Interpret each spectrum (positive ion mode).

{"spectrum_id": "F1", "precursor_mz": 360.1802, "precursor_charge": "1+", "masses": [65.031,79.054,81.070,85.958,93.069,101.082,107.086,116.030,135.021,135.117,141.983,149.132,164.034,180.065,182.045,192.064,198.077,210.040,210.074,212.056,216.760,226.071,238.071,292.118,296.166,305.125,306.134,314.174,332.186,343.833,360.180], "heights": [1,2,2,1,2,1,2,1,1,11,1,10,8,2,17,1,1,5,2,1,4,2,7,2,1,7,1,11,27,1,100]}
Likely formula C20H25NO5 ([M+H]+, ion C20H26NO5+). Estimated probability 0.87. Retention time: 355 s.
Fragment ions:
360.180 precursor
332.186 C19H26NO4+
314.174 C19H24NO3+
306.134 C16H20NO5+
305.125 C16H19NO5+•
292.118 C15H18NO5+
238.071 C11H12NO5+
226.071 C10H12NO5+
210.040 C9H8NO5+
198.077 C9H12NO4+
192.064 C10H10NO3+
182.045 C8H8NO4+
180.065 C9H10NO3+
164.034 C8H6NO3+
149.132 C11H17+
135.117 C10H15+
107.086 C8H11+
93.069 C7H9+
81.070 C6H9+
79.054 C6H7+
Possible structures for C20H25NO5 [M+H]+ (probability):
CC(Nc1cc(C2C(C)C=CC3CCCCC32)oc(=O)c1C=O)C(=O)O: 0.28
CC1C=CC2CCCCC2C1C(=O)C1C(=O)N2CCC3C(=O)OC1C32O: 0.14
CC1C=CC2CCCCC2C1C(=O)C1=CC2(O)C(C(=O)O)CCN2C1=O: 0.11
not listed: 0.47

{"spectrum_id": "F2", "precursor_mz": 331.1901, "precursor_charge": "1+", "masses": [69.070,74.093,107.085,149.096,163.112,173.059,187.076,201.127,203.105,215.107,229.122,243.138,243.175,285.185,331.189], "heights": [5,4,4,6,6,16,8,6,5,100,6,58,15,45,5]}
Likely formula C20H26O4 ([M+H]+, ion C20H27O4+). Class: Prenol lipids. Estimated probability 0.97. Retention time: 350 s.
Fragment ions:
331.189 precursor
285.185 C19H25O2+
243.138 C16H19O2+
229.122 C15H17O2+
215.107 C14H15O2+
201.127 C14H17O+
187.076 C12H11O2+
173.059 C11H9O2+
163.112 C11H15O+
149.096 C10H13O+
107.085 C8H11+
69.070 C5H9+
Possible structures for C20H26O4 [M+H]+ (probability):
CC(C)c1cc2c(cc1O)C1(C(=O)O)CCCC(C)(C)C1CC2=O: 0.11
Carnosol, CC(C)c1cc2c(c(O)c1O)C13CCCC(C)(C)C1CC2OC3=O: 0.07
CC(C)c1cc2c(cc1O)C1(C(=O)O)CC(=O)CC(C)(C)C1CC2: 0.06
CC(C)c1c(O)cc2c(c1O)C1CC3C(C)(C)CCCC23C(=O)O1: 0.04
not listed: 0.72

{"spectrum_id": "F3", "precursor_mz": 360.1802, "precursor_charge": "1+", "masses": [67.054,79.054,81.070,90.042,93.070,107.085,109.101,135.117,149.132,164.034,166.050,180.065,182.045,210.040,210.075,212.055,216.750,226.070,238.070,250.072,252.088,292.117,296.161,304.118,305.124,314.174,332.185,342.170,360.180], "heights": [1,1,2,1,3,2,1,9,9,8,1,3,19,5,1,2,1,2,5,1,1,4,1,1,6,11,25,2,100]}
Likely formula C20H25NO5 ([M+H]+, ion C20H26NO5+). Estimated probability 0.88. Retention time: 351 s.
Fragment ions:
360.180 precursor
342.170 C20H24NO4+
332.185 C19H26NO4+
314.174 C19H24NO3+
304.118 C16H18NO5+
292.117 C15H18NO5+
238.070 C11H12NO5+
226.070 C10H12NO5+
212.055 C9H10NO5+
210.040 C9H8NO5+
182.045 C8H8NO4+
180.065 C9H10NO3+
164.034 C8H6NO3+
149.132 C11H17+
135.117 C10H15+
107.085 C8H11+
93.070 C7H9+
81.070 C6H9+
79.054 C6H7+
Possible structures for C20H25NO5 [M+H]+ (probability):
CC(Nc1cc(C2C(C)C=CC3CCCCC32)oc(=O)c1C=O)C(=O)O: 0.28
CC1C=CC2CCCCC2C1C(=O)C1C(=O)N2CCC3C(=O)OC1C32O: 0.14
CC1C=CC2CCCCC2C1C(=O)C1=CC2(O)C(C(=O)O)CCN2C1=O: 0.11
not listed: 0.47

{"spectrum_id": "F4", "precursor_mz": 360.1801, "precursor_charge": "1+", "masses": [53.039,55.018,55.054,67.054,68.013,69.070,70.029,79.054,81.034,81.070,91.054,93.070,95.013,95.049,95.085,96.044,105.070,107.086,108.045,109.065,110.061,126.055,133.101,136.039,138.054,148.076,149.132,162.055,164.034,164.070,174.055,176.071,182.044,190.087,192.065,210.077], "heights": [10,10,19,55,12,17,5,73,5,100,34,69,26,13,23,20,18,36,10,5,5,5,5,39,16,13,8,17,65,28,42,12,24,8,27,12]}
Ion formula C20H26NO5+; adduct and structure open. Estimated probability 0.99. Retention time: 351 s.
Fragment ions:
192.065 C10H10NO3+
182.044 C8H8NO4+
176.071 C10H10NO2+
174.055 C10H8NO2+
164.070 C9H10NO2+
164.034 C8H6NO3+
162.055 C9H8NO2+
149.132 C11H17+
148.076 C9H10NO+
138.054 C7H8NO2+
136.039 C7H6NO2+
133.101 C10H13+
126.055 C6H8NO2+
110.061 C6H8NO+
109.065 C7H9O+
108.045 C6H6NO+
107.086 C8H11+
105.070 C8H9+
96.044 C5H6NO+
95.085 C7H11+
95.049 C6H7O+
95.013 C5H3O2+
93.070 C7H9+
91.054 C7H7+
81.070 C6H9+
81.034 C5H5O+
79.054 C6H7+
70.029 C3H4NO+
69.070 C5H9+
68.013 C3H2NO+
67.054 C5H7+
55.054 C4H7+
55.018 C3H3O+
53.039 C4H5+
Possible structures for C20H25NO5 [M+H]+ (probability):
CC(Nc1cc(C2C(C)C=CC3CCCCC32)oc(=O)c1C=O)C(=O)O: 0.30
CC1C=CC2CCCCC2C1C(=O)C1=CC2(O)C(C(=O)O)CCN2C1=O: 0.15
CC1C=CC2CCCCC2C1C(=O)C1C(=O)N2CCC3C(=O)OC1C32O: 0.12
CC=CC=CCCCCC=CC(=O)C1C(=O)N2CCC3C(=O)OC1C32O: 0.05
CC=CC=CCCCCC=CC(=O)C1=CC2(O)C(C(=O)O)CCN2C1=O: 0.03
not listed: 0.35

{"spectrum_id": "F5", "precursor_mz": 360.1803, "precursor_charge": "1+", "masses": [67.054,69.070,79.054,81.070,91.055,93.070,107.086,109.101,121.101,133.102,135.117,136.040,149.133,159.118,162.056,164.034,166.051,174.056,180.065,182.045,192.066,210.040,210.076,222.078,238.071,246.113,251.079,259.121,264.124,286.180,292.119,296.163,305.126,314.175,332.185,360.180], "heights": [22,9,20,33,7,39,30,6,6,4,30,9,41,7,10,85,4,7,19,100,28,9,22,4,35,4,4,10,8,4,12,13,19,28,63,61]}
Likely formula C20H25NO5 ([M+H]+, ion C20H26NO5+). Estimated probability 0.88. Retention time: 351 s.
Fragment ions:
360.180 precursor
332.185 C19H26NO4+
314.175 C19H24NO3+
305.126 C16H19NO5+•
296.163 C16H24O5+•
238.071 C11H12NO5+
210.076 C10H12NO4+
210.040 C9H8NO5+
192.066 C10H10NO3+
182.045 C8H8NO4+
180.065 C9H10NO3+
166.051 C8H8NO3+
164.034 C8H6NO3+
162.056 C9H8NO2+
149.133 C11H17+
136.040 C7H6NO2+
135.117 C10H15+
133.102 C10H13+
121.101 C9H13+
109.101 C8H13+
107.086 C8H11+
93.070 C7H9+
91.055 C7H7+
81.070 C6H9+
79.054 C6H7+
69.070 C5H9+
67.054 C5H7+
Possible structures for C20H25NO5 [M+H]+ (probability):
CC(Nc1cc(C2C(C)C=CC3CCCCC32)oc(=O)c1C=O)C(=O)O: 0.28
CC1C=CC2CCCCC2C1C(=O)C1C(=O)N2CCC3C(=O)OC1C32O: 0.14
CC1C=CC2CCCCC2C1C(=O)C1=CC2(O)C(C(=O)O)CCN2C1=O: 0.11
not listed: 0.47

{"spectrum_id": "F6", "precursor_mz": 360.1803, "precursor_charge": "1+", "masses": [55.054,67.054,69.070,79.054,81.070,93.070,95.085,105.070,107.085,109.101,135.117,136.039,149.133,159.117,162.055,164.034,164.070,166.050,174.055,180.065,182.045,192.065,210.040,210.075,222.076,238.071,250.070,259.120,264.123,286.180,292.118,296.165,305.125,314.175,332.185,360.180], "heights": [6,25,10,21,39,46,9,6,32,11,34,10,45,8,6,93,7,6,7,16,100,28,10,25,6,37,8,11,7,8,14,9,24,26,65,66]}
Likely formula C20H25NO5 ([M+H]+, ion C20H26NO5+). Estimated probability 0.88. Retention time: 350 s.
Fragment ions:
360.180 precursor
332.185 C19H26NO4+
314.175 C19H24NO3+
305.125 C16H19NO5+•
296.165 C19H22NO2+
292.118 C15H18NO5+
286.180 C18H24NO2+
264.123 C14H18NO4+
259.120 C15H17NO3+•
250.070 C12H12NO5+
238.071 C11H12NO5+
222.076 C11H12NO4+
210.075 C10H12NO4+
210.040 C9H8NO5+
192.065 C10H10NO3+
182.045 C8H8NO4+
180.065 C9H10NO3+
174.055 C10H8NO2+
166.050 C8H8NO3+
164.070 C9H10NO2+
164.034 C8H6NO3+
162.055 C9H8NO2+
159.117 C12H15+
149.133 C11H17+
136.039 C7H6NO2+
135.117 C10H15+
109.101 C8H13+
107.085 C8H11+
105.070 C8H9+
95.085 C7H11+
93.070 C7H9+
81.070 C6H9+
79.054 C6H7+
69.070 C5H9+
67.054 C5H7+
55.054 C4H7+
Possible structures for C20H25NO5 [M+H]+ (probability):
CC(Nc1cc(C2C(C)C=CC3CCCCC32)oc(=O)c1C=O)C(=O)O: 0.28
CC1C=CC2CCCCC2C1C(=O)C1C(=O)N2CCC3C(=O)OC1C32O: 0.14
CC1C=CC2CCCCC2C1C(=O)C1=CC2(O)C(C(=O)O)CCN2C1=O: 0.11
not listed: 0.47

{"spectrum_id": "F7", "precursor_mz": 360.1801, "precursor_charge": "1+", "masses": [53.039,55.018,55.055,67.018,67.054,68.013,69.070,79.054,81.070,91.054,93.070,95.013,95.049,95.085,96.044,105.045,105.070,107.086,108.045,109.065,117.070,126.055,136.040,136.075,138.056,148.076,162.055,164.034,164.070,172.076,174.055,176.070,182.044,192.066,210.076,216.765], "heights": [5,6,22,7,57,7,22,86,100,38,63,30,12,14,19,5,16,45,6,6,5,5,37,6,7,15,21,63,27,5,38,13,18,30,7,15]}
Ion formula C20H26NO5+; adduct and structure open. Estimated probability 0.99. Retention time: 352 s.
Fragment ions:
210.076 C10H12NO4+
192.066 C10H10NO3+
182.044 C8H8NO4+
176.070 C10H10NO2+
174.055 C10H8NO2+
172.076 C11H10NO+
164.070 C9H10NO2+
164.034 C8H6NO3+
162.055 C9H8NO2+
148.076 C9H10NO+
138.056 C7H8NO2+
136.075 C8H10NO+
136.040 C7H6NO2+
126.055 C6H8NO2+
117.070 C9H9+
109.065 C7H9O+
108.045 C6H6NO+
107.086 C8H11+
105.070 C8H9+
96.044 C5H6NO+
95.085 C7H11+
95.049 C6H7O+
95.013 C5H3O2+
93.070 C7H9+
91.054 C7H7+
81.070 C6H9+
79.054 C6H7+
69.070 C5H9+
68.013 C3H2NO+
67.054 C5H7+
67.018 C4H3O+
55.055 C4H7+
55.018 C3H3O+
53.039 C4H5+
Possible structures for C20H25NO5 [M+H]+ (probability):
CC(Nc1cc(C2C(C)C=CC3CCCCC32)oc(=O)c1C=O)C(=O)O: 0.30
CC1C=CC2CCCCC2C1C(=O)C1=CC2(O)C(C(=O)O)CCN2C1=O: 0.15
CC1C=CC2CCCCC2C1C(=O)C1C(=O)N2CCC3C(=O)OC1C32O: 0.12
CC=CC=CCCCCC=CC(=O)C1C(=O)N2CCC3C(=O)OC1C32O: 0.05
CC=CC=CCCCCC=CC(=O)C1=CC2(O)C(C(=O)O)CCN2C1=O: 0.03
not listed: 0.35

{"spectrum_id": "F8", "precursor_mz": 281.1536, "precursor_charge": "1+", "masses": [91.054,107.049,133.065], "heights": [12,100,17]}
Ion formula C19H21O2+; adduct and structure open. Class: Diarylheptanoids. Estimated probability 1.00. Retention time: 353 s.
Fragment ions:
133.065 C9H9O+
107.049 C7H7O+
91.054 C7H7+
Possible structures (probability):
7-(4-Hydroxyphenyl)-1-phenyl-4-hepten-3-one, O=C(C=CCCc1ccc(O)cc1)CCc1ccccc1 as [M+H]+: 0.31
5-Hydroxy-7-(4-hydroxyphenyl)-1-phenylheptan-3-one, O=C(CCc1ccccc1)CC(O)CCc1ccc(O)cc1 as [M+H-H2O]+: 0.05
not listed: 0.64

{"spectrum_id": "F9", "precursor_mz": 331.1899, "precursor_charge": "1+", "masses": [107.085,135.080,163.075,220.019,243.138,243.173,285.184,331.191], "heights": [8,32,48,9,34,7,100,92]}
Ion formula C20H27O4+; adduct and structure open. Estimated probability 1.00. Retention time: 355 s.
Fragment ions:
331.191 precursor
285.184 C19H25O2+
243.138 C16H19O2+
163.075 C10H11O2+
135.080 C9H11O+
107.085 C8H11+

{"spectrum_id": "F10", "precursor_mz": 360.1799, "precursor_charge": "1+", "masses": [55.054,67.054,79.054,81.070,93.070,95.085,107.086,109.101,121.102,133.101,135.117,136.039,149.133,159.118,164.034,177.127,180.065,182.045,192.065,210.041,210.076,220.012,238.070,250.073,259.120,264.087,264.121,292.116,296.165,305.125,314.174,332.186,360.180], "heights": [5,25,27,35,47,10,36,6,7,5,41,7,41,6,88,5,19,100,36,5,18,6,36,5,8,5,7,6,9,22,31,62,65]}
Likely formula C20H25NO5 ([M+H]+, ion C20H26NO5+). Estimated probability 0.89. Retention time: 353 s.
Fragment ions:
360.180 precursor
332.186 C19H26NO4+
314.174 C19H24NO3+
305.125 C16H19NO5+•
296.165 C19H22NO2+
264.087 C13H14NO5+
210.076 C10H12NO4+
192.065 C10H10NO3+
182.045 C8H8NO4+
180.065 C9H10NO3+
177.127 C12H17O+
164.034 C8H6NO3+
159.118 C12H15+
149.133 C11H17+
136.039 C7H6NO2+
135.117 C10H15+
133.101 C10H13+
121.102 C9H13+
109.101 C8H13+
107.086 C8H11+
95.085 C7H11+
93.070 C7H9+
81.070 C6H9+
79.054 C6H7+
67.054 C5H7+
55.054 C4H7+
Possible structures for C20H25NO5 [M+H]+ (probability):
CC(Nc1cc(C2C(C)C=CC3CCCCC32)oc(=O)c1C=O)C(=O)O: 0.28
CC1C=CC2CCCCC2C1C(=O)C1C(=O)N2CCC3C(=O)OC1C32O: 0.14
CC1C=CC2CCCCC2C1C(=O)C1=CC2(O)C(C(=O)O)CCN2C1=O: 0.11
not listed: 0.47

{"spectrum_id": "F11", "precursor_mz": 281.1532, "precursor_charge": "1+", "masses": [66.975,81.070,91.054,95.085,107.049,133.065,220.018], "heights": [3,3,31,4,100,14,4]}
Ion formula C19H21O2+; adduct and structure open. Class: Diarylheptanoids. Estimated probability 1.00. Retention time: 354 s.
Fragment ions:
133.065 C9H9O+
107.049 C7H7O+
95.085 C7H11+
91.054 C7H7+

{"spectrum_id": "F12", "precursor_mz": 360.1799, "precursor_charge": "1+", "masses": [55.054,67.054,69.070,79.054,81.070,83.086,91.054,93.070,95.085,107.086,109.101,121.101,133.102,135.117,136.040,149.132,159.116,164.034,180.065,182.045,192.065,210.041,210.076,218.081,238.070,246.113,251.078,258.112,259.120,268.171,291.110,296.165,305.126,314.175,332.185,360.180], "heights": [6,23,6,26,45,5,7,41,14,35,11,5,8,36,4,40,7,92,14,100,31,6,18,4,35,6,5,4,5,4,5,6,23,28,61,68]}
Likely formula C20H25NO5 ([M+H]+, ion C20H26NO5+). Estimated probability 0.88. Retention time: 352 s.
Fragment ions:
360.180 precursor
332.185 C19H26NO4+
314.175 C19H24NO3+
305.126 C16H19NO5+•
296.165 C19H22NO2+
258.112 C15H16NO3+
246.113 C14H16NO3+
238.070 C11H12NO5+
218.081 C12H12NO3+
210.076 C10H12NO4+
192.065 C10H10NO3+
182.045 C8H8NO4+
180.065 C9H10NO3+
164.034 C8H6NO3+
159.116 C12H15+
149.132 C11H17+
136.040 C7H6NO2+
135.117 C10H15+
133.102 C10H13+
121.101 C9H13+
109.101 C8H13+
107.086 C8H11+
95.085 C7H11+
93.070 C7H9+
91.054 C7H7+
83.086 C6H11+
81.070 C6H9+
79.054 C6H7+
69.070 C5H9+
67.054 C5H7+
55.054 C4H7+
Possible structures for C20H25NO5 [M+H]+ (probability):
CC(Nc1cc(C2C(C)C=CC3CCCCC32)oc(=O)c1C=O)C(=O)O: 0.28
CC1C=CC2CCCCC2C1C(=O)C1C(=O)N2CCC3C(=O)OC1C32O: 0.14
CC1C=CC2CCCCC2C1C(=O)C1=CC2(O)C(C(=O)O)CCN2C1=O: 0.11
not listed: 0.47

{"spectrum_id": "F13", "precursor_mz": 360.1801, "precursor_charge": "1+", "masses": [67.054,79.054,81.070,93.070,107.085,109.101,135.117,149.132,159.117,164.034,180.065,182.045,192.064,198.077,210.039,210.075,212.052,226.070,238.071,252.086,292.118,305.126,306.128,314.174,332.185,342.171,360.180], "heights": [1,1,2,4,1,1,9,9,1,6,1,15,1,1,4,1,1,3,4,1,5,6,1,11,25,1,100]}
Likely formula C20H25NO5 ([M+H]+, ion C20H26NO5+). Estimated probability 0.88. Retention time: 354 s.
Fragment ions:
360.180 precursor
332.185 C19H26NO4+
314.174 C19H24NO3+
305.126 C16H19NO5+•
292.118 C15H18NO5+
252.086 C12H14NO5+
238.071 C11H12NO5+
210.075 C10H12NO4+
210.039 C9H8NO5+
182.045 C8H8NO4+
180.065 C9H10NO3+
164.034 C8H6NO3+
149.132 C11H17+
135.117 C10H15+
109.101 C8H13+
107.085 C8H11+
93.070 C7H9+
81.070 C6H9+
67.054 C5H7+
Possible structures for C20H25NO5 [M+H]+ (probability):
CC(Nc1cc(C2C(C)C=CC3CCCCC32)oc(=O)c1C=O)C(=O)O: 0.28
CC1C=CC2CCCCC2C1C(=O)C1C(=O)N2CCC3C(=O)OC1C32O: 0.14
CC1C=CC2CCCCC2C1C(=O)C1=CC2(O)C(C(=O)O)CCN2C1=O: 0.11
not listed: 0.47

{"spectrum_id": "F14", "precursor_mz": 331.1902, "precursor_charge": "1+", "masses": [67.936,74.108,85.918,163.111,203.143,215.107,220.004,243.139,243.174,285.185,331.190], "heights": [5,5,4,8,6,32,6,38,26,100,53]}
Likely formula C20H26O4 ([M+H]+, ion C20H27O4+). Class: Prenol lipids. Estimated probability 0.95. Retention time: 351 s.
Fragment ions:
331.190 precursor
285.185 C19H25O2+
243.174 C17H23O+
215.107 C14H15O2+
203.143 C14H19O+
163.111 C11H15O+
Possible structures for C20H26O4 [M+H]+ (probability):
CC(C)c1cc2c(cc1O)C1(C(=O)O)CCCC(C)(C)C1CC2=O: 0.11
Carnosol, CC(C)c1cc2c(c(O)c1O)C13CCCC(C)(C)C1CC2OC3=O: 0.07
CC(C)c1cc2c(cc1O)C1(C(=O)O)CC(=O)CC(C)(C)C1CC2: 0.06
CC(C)c1c(O)cc2c(c1O)C1CC3C(C)(C)CCCC23C(=O)O1: 0.04
not listed: 0.72

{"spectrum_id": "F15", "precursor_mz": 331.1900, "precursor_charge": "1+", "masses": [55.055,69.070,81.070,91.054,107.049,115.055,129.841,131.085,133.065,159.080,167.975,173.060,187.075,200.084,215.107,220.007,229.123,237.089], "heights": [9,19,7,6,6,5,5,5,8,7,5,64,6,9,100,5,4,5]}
Likely formula C20H26O4 ([M+H]+, ion C20H27O4+). Estimated probability 0.94. Retention time: 350 s.
Fragment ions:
229.123 C15H17O2+
215.107 C14H15O2+
187.075 C12H11O2+
173.060 C11H9O2+
159.080 C11H11O+
133.065 C9H9O+
131.085 C10H11+
115.055 C9H7+
107.049 C7H7O+
91.054 C7H7+
81.070 C6H9+
69.070 C5H9+
55.055 C4H7+
Possible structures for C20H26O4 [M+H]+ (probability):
CC(C)c1cc2c(cc1O)C1(C(=O)O)CCCC(C)(C)C1CC2=O: 0.41
Hypargenin a, CC(C)c1cc2c(cc1O)C1(C)C(=O)CCC(C)(C)C1C(O)C2=O: 0.03
CC(C)c1cc2c(cc1O)C(=O)CC1C(C)(C)CCCC21C(=O)O (in silico): 0.03
not listed: 0.53

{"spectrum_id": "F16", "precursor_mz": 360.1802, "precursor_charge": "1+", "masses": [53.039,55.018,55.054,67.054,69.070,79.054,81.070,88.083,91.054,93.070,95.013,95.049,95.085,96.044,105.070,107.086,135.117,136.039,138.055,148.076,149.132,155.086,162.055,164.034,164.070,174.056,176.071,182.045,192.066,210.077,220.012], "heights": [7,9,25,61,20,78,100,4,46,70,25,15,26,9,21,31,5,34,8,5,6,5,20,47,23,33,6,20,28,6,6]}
Ion formula C20H26NO5+; adduct and structure open. Estimated probability 0.99. Retention time: 353 s.
Fragment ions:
210.077 C10H12NO4+
192.066 C10H10NO3+
182.045 C8H8NO4+
176.071 C10H10NO2+
174.056 C10H8NO2+
164.070 C9H10NO2+
164.034 C8H6NO3+
162.055 C9H8NO2+
155.086 C12H11+
149.132 C11H17+
148.076 C9H10NO+
138.055 C7H8NO2+
136.039 C7H6NO2+
135.117 C10H15+
107.086 C8H11+
105.070 C8H9+
96.044 C5H6NO+
95.085 C7H11+
95.049 C6H7O+
95.013 C5H3O2+
93.070 C7H9+
91.054 C7H7+
81.070 C6H9+
79.054 C6H7+
69.070 C5H9+
67.054 C5H7+
55.054 C4H7+
55.018 C3H3O+
53.039 C4H5+

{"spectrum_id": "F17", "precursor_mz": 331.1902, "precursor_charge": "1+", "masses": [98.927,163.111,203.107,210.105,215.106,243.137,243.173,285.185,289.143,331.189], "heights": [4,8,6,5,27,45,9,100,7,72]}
Likely formula C20H26O4 ([M+H]+, ion C20H27O4+). Class: Prenol lipids. Estimated probability 0.96. Retention time: 350 s.
Fragment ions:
331.189 precursor
289.143 C17H21O4+
285.185 C19H25O2+
243.137 C16H19O2+
215.106 C14H15O2+
203.107 C13H15O2+
163.111 C11H15O+
Possible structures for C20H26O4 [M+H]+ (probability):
CC(C)c1cc2c(cc1O)C1(C(=O)O)CCCC(C)(C)C1CC2=O: 0.11
Carnosol, CC(C)c1cc2c(c(O)c1O)C13CCCC(C)(C)C1CC2OC3=O: 0.07
CC(C)c1cc2c(cc1O)C1(C(=O)O)CC(=O)CC(C)(C)C1CC2: 0.06
CC(C)c1c(O)cc2c(c1O)C1CC3C(C)(C)CCCC23C(=O)O1: 0.04
not listed: 0.72

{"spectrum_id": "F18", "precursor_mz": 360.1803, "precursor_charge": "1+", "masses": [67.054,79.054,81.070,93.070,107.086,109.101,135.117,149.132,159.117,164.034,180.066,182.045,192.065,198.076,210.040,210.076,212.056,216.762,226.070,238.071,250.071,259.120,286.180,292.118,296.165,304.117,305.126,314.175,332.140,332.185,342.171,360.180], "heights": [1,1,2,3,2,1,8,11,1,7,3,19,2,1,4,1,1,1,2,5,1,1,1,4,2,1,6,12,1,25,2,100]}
Likely formula C20H25NO5 ([M+H]+, ion C20H26NO5+). Estimated probability 0.89. Retention time: 350 s.
Fragment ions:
360.180 precursor
332.185 C19H26NO4+
314.175 C19H24NO3+
305.126 C16H19NO5+•
304.117 C16H18NO5+
296.165 C19H22NO2+
292.118 C15H18NO5+
286.180 C18H24NO2+
250.071 C12H12NO5+
238.071 C11H12NO5+
212.056 C9H10NO5+
210.076 C10H12NO4+
210.040 C9H8NO5+
198.076 C9H12NO4+
192.065 C10H10NO3+
182.045 C8H8NO4+
180.066 C9H10NO3+
164.034 C8H6NO3+
159.117 C12H15+
149.132 C11H17+
135.117 C10H15+
109.101 C8H13+
107.086 C8H11+
93.070 C7H9+
81.070 C6H9+
79.054 C6H7+
67.054 C5H7+
Possible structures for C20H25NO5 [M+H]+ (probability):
CC(Nc1cc(C2C(C)C=CC3CCCCC32)oc(=O)c1C=O)C(=O)O: 0.28
CC1C=CC2CCCCC2C1C(=O)C1C(=O)N2CCC3C(=O)OC1C32O: 0.14
CC1C=CC2CCCCC2C1C(=O)C1=CC2(O)C(C(=O)O)CCN2C1=O: 0.11
not listed: 0.47

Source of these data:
Preparation in this study: LC-accurate mass MS/MS in positive ESI mode with a PFP column; mixtures of compound standards.
This injection: method: positive ESI, PFP column; material: mixture of reference compounds (metabolites and exposome chemicals); run type: standard
Title: 2022 CASMI Contest - Raw Data
